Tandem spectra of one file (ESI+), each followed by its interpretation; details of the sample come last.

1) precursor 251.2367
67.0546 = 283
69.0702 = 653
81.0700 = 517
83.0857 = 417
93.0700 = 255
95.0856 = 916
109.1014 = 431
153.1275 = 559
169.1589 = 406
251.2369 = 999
The ion is C17H31O+. Class: Organooxygen compounds. Observed at 5.9 min.

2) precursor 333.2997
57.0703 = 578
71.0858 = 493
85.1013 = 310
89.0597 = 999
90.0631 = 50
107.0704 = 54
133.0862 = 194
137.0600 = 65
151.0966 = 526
The ion is C19H41O4+. Class: Organooxygen compounds. Observed at 6.2 min.

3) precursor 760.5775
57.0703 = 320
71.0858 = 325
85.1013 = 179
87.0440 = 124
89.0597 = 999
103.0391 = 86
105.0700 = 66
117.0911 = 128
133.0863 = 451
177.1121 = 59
Likely formula C38H78O13 ([M+NH4]+, ion C38H82NO13+). Class: Organooxygen compounds. Observed at 6.2 min.
Possible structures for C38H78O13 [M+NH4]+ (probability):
- CCCCCCCCCCCCCCOCCOCCOCCOCCOCCOCCOCCOCCOCCOCCOCCOCCO: 0.52
- something else: 0.48

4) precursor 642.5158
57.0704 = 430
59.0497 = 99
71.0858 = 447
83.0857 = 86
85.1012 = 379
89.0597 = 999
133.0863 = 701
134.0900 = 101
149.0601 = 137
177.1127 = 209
Likely formula C33H68O10 ([M+NH4]+, ion C33H72NO10+). Observed at 6.4 min.
Possible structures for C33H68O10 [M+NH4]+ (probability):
- CCCCCCCCCCCCCCCOCCOCCOCCOCCOCCOCCOCCOCCOCCO: 0.30
- something else: 0.70

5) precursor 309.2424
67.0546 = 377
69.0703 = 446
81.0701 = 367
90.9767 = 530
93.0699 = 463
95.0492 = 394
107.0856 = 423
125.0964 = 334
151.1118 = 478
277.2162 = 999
The ion is C19H33O3+. Observed at 6.5 min.

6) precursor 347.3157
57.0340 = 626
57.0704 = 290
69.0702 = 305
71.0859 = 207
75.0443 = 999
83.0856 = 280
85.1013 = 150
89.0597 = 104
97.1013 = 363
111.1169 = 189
Likely formula C20H42O4 ([M+H]+, ion C20H43O4+). Observed at 6.6 min.
Possible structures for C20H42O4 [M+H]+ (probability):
- 3-(2-hydroxyheptadecoxy)propane-1,2-diol, CCCCCCCCCCCCCCCC(O)COCC(O)CO: 0.05
- 1-O-(2R-methoxy-hexadecyl)-glycerol, CCCCCCCCCCCCCCC(COCC(O)CO)OC: 0.05
- something else: 0.90

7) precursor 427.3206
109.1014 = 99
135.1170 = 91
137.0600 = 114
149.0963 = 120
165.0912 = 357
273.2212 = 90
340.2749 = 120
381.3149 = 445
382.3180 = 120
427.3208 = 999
The ion is C28H43O3+. Observed at 6.7 min.

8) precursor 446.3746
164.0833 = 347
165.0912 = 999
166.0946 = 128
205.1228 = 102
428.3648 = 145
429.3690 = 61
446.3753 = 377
Best formula C27H47N3O2 as [M+H]+; not identified further. Observed at 7.5 min.

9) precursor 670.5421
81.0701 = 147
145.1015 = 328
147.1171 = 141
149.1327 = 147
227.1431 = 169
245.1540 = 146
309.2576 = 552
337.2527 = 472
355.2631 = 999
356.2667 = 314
Likely formula C42H68O5 ([M+NH4]+, ion C42H72NO5+). Observed at 7.5 min.
Possible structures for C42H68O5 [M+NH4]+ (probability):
- CCCCCC=CCC=CCCCCCCCC(=O)OC1CCC2(C)C(CCC3C2CC(=O)C2(C)C(C(C)CCC(=O)O)CCC32)C1 (in silico): 0.17
- something else: 0.83

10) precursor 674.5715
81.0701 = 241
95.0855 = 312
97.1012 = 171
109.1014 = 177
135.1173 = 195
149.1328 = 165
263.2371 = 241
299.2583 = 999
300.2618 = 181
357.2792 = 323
Likely formula C42H72O5 ([M+NH4]+, ion C42H76NO5+). Observed at 8.1 min.

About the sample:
Organism or sample type: Homo sapiens
Mass spectrometer: Q Exactive
Study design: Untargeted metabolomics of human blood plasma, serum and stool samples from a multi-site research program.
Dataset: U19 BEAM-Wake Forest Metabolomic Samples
